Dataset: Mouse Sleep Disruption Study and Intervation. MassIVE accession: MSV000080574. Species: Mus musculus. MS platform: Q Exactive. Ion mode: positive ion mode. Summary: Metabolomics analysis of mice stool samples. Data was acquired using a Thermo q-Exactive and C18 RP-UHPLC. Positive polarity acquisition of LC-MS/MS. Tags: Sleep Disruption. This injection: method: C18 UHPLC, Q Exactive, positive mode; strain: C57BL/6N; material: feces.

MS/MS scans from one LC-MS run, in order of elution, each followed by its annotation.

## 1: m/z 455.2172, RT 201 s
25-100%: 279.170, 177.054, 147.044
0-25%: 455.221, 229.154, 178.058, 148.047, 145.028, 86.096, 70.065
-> C25H31N2O6+; most likely C25H30N2O6 as [M+H]+. No structure assigned. Class: Cinnamic acids and derivatives. (p = 0.95).
Structure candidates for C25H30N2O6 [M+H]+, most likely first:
  COc1cc(C=CC(=O)NCCCCCNC(=O)C=Cc2ccc(O)c(OC)c2)ccc1O (in silico) 0.14
  COc1cc(C=CC(=O)N(CCCCCN)C(=O)C=Cc2ccc(O)c(OC)c2)ccc1O (in silico) 0.03
  not listed 0.83
Peak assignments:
  70.065 = C4H8N+
  86.096 = C5H12N+
  145.028 = C9H5O2+
  147.044 = C9H7O2+
  177.054 = C10H9O3+
  229.154 = C11H21N2O3+
  279.170 = C15H23N2O3+
  455.221 = C25H31N2O6+ (precursor)

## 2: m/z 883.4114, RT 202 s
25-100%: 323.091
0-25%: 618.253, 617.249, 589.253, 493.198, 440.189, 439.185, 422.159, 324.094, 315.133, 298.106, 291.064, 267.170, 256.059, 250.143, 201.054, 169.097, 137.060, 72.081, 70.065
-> No confident match or formula.

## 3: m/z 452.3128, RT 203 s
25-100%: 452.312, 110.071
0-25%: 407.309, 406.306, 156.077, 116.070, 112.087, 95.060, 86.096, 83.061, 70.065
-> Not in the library, but it fragments like FA 18:2 amide of histidine offset by +34.0055 = +H2O2. So [M+H]+ of C24H41N3O5. Treat the relationship as a lead only.
Peak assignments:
  83.061 = C4H7N2+
  95.060 = C5H7N2+
  110.071 = C5H8N3+
  112.087 = C5H10N3+
  156.077 = C6H10N3O2+
  406.306 = C23H40N3O3+
  452.312 = C24H42N3O5+ (precursor)

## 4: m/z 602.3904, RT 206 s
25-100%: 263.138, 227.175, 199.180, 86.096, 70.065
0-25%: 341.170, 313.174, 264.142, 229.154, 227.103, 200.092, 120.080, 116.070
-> C32H52N5O6+; most likely C32H51N5O6 as [M+H]+. No structure assigned. Class: Polypeptides. (p = 0.97).
Peak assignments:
  70.065 = C4H8N+
  86.096 = C5H12N+
  116.070 = C5H10NO2+
  120.080 = C8H10N+
  199.180 = C11H23N2O+
  227.103 = C10H15N2O4+
  227.175 = C12H23N2O2+
  229.154 = C11H21N2O3+
  263.138 = C14H19N2O3+
  341.170 = C16H25N2O6+

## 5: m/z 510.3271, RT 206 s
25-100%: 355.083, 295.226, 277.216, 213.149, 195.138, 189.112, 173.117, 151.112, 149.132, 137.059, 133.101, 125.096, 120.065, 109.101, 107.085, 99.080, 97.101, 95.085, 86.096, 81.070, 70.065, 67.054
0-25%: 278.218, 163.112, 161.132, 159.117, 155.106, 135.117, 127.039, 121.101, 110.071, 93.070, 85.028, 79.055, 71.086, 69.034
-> The ion is C24H48NO10+. (p = 0.97).
Peak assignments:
  67.054 = C5H7+
  69.034 = C4H5O+
  71.086 = C5H11+
  79.055 = C6H7+
  81.070 = C6H9+
  85.028 = C4H5O2+
  93.070 = C7H9+
  95.085 = C7H11+
  97.101 = C7H13+
  99.080 = C6H11O+
  107.085 = C8H11+
  109.101 = C8H13+
  121.101 = C9H13+
  125.096 = C8H13O+
  127.039 = C6H7O3+
  133.101 = C10H13+
  135.117 = C10H15+
  137.059 = C8H9O2+
  149.132 = C11H17+
  151.112 = C10H15O+
  155.106 = C9H15O2+
  159.117 = C12H15+
  161.132 = C12H17+
  163.112 = C11H15O+
  173.117 = C9H17O3+
  189.112 = C9H17O4+
  195.138 = C12H19O2+
  213.149 = C12H21O3+
  277.216 = C18H29O2+

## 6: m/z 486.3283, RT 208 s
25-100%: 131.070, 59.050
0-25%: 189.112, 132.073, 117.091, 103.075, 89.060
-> Not annotated.

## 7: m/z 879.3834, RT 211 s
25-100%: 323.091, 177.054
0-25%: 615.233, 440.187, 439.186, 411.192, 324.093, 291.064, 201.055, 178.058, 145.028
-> No annotation.

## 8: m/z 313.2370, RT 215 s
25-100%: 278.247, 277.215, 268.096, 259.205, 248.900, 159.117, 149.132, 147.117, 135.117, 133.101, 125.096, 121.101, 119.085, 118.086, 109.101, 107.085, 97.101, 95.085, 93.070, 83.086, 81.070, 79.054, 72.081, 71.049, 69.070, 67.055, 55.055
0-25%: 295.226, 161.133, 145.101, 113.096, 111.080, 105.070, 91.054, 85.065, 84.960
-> The ion is C18H33O4+. (p = 1.00).
Peak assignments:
  55.055 = C4H7+
  67.055 = C5H7+
  69.070 = C5H9+
  71.049 = C4H7O+
  79.054 = C6H7+
  81.070 = C6H9+
  83.086 = C6H11+
  85.065 = C5H9O+
  91.054 = C7H7+
  93.070 = C7H9+
  95.085 = C7H11+
  97.101 = C7H13+
  105.070 = C8H9+
  107.085 = C8H11+
  109.101 = C8H13+
  111.080 = C7H11O+
  113.096 = C7H13O+
  119.085 = C9H11+
  121.101 = C9H13+
  125.096 = C8H13O+
  133.101 = C10H13+
  135.117 = C10H15+
  145.101 = C11H13+
  147.117 = C11H15+
  149.132 = C11H17+
  159.117 = C12H15+
  161.133 = C12H17+
  259.205 = C18H27O+
  277.215 = C18H29O2+
  295.226 = C18H31O3+

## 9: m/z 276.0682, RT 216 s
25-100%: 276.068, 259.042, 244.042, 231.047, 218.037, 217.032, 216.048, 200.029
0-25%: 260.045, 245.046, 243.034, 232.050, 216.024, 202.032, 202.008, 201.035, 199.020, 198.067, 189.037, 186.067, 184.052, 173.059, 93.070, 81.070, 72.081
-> The ion is C14H14NO3S+. (p = 0.90).
Peak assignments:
  81.070 = C6H9+
  93.070 = C7H9+
  173.059 = C11H9O2+
  189.037 = C11H9OS+
  199.020 = C12H7OS+
  200.029 = C12H8OS+•
  202.008 = C11H6O2S+•
  202.032 = C11H8NOS+
  216.024 = C12H8O2S+•
  216.048 = C12H10NOS+
  217.032 = C12H9O2S+
  231.047 = C13H11O2S+
  244.042 = C13H10NO2S+
  259.042 = C14H11O3S+
  276.068 = C14H14NO3S+ (precursor)

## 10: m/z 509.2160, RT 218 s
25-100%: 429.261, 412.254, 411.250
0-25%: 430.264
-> C24H38NaO8S+; most likely C24H38O8S as [M+Na]+. No structure assigned. Class: Steroids and steroid derivatives. (p = 0.99).
Structure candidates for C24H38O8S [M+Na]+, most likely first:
  CC(CCC(=O)O)C1CCC2C3C(O)CC4CC(OS(=O)(=O)O)CCC4(C)C3CC(=O)C12C (in silico) 0.13
  CC(CCC(=O)O)C1CCC2C3C(OS(=O)(=O)O)CC4CC(=O)CCC4(C)C3CC(O)C12C 0.13
  CC(CCC(=O)O)C1CCC2C3C(=O)CC4CC(O)CCC4(C)C3CC(OS(=O)(=O)O)C12C (in silico) 0.03
  not listed 0.71
Peak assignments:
  411.250 = C24H36NaO4+
  429.261 = C24H38NaO5+

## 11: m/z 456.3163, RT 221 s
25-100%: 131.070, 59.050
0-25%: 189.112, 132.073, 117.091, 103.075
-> C21H46NO9+; most likely C21H42O9 as [M+NH4]+. No structure assigned. Class: Organooxygen compounds. (p = 0.99).
Structure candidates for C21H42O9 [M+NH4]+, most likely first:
  CC(O)COC(C)COC(C)COC(C)COC(C)COC(C)COC(C)C(=O)O (in silico) 0.15
  CC(O)COC(C)COC(C)COC(C)COC(C)COC(C)COCCC(=O)O 0.05
  not listed 0.80
Peak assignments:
  59.050 = C3H7O+
  103.075 = C5H11O2+
  117.091 = C6H13O2+
  131.070 = C6H11O3+
  189.112 = C9H17O4+

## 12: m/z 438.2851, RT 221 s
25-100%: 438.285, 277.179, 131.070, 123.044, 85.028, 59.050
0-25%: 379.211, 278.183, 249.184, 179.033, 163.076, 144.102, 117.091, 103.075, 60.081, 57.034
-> acylcarnitine; CAR 17:4;O2; C24H39NO6; [M+H]+. Only the carbons, unsaturation and extra oxygens of the chain are known.
Peak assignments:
  57.034 = C3H5O+
  59.050 = C3H7O+
  60.081 = C3H10N+
  85.028 = C4H5O2+
  103.075 = C5H11O2+
  117.091 = C6H13O2+
  123.044 = C7H7O2+
  131.070 = C6H11O3+
  144.102 = C7H14NO2+
  163.076 = C10H11O2+
  179.033 = C9H7O4+
  249.184 = C16H25O2+
  277.179 = C17H25O3+
  379.211 = C21H31O6+
  438.285 = C24H40NO6+ (precursor)

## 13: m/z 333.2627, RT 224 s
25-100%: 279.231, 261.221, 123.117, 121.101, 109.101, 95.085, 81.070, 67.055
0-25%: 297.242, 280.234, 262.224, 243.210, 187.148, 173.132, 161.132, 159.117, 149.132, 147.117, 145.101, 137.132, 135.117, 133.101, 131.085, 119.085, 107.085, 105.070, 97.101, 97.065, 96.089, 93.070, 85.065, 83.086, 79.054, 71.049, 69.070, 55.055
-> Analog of 13,14-dihydro Prostaglandin F1-alpha (CCCCCC(O)CCC1C(O)CC(O)C1CCCCCCC(=O)O); mass difference -26.0157, -C2H2. Formula C18H36O5, [M+H]+. Reads as C2H2 fewer. The scaffold is a hypothesis.
Peak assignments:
  55.055 = C4H7+
  67.055 = C5H7+
  69.070 = C5H9+
  79.054 = C6H7+
  81.070 = C6H9+
  83.086 = C6H11+
  93.070 = C7H9+
  95.085 = C7H11+
  97.101 = C7H13+
  105.070 = C8H9+
  107.085 = C8H11+
  109.101 = C8H13+
  119.085 = C9H11+
  121.101 = C9H13+
  123.117 = C9H15+
  131.085 = C10H11+
  133.101 = C10H13+
  135.117 = C10H15+
  137.132 = C10H17+
  145.101 = C11H13+
  147.117 = C11H15+
  149.132 = C11H17+
  159.117 = C12H15+
  161.132 = C12H17+
  173.132 = C13H17+
  243.210 = C18H27+
  261.221 = C18H29O+
  279.231 = C18H31O2+
  297.242 = C18H33O3+

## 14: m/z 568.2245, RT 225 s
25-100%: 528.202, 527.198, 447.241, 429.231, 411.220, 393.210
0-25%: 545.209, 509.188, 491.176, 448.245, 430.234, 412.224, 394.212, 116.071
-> Unknown.

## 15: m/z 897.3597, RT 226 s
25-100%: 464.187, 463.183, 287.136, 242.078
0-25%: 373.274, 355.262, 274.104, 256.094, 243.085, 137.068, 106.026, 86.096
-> Unassigned.

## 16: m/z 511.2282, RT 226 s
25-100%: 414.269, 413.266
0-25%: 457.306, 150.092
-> No annotation.

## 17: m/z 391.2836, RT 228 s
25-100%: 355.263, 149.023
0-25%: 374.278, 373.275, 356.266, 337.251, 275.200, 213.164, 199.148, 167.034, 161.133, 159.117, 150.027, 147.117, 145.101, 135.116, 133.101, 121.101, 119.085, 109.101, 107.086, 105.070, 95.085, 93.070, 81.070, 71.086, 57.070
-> The ion is C24H39O4+. Class: Steroids and steroid derivatives. (p = 1.00).
Peak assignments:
  57.070 = C4H9+
  71.086 = C5H11+
  81.070 = C6H9+
  93.070 = C7H9+
  95.085 = C7H11+
  105.070 = C8H9+
  107.086 = C8H11+
  109.101 = C8H13+
  119.085 = C9H11+
  121.101 = C9H13+
  133.101 = C10H13+
  135.116 = C10H15+
  145.101 = C11H13+
  147.117 = C11H15+
  149.023 = C8H5O3+
  159.117 = C12H15+
  161.133 = C12H17+
  167.034 = C8H7O4+
  199.148 = C15H19+
  213.164 = C16H21+
  275.200 = C18H27O2+
  337.251 = C24H33O+
  355.263 = C24H35O2+
  373.275 = C24H37O3+

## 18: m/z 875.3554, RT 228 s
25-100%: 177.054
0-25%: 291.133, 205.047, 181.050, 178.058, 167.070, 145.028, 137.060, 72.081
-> Not annotated.
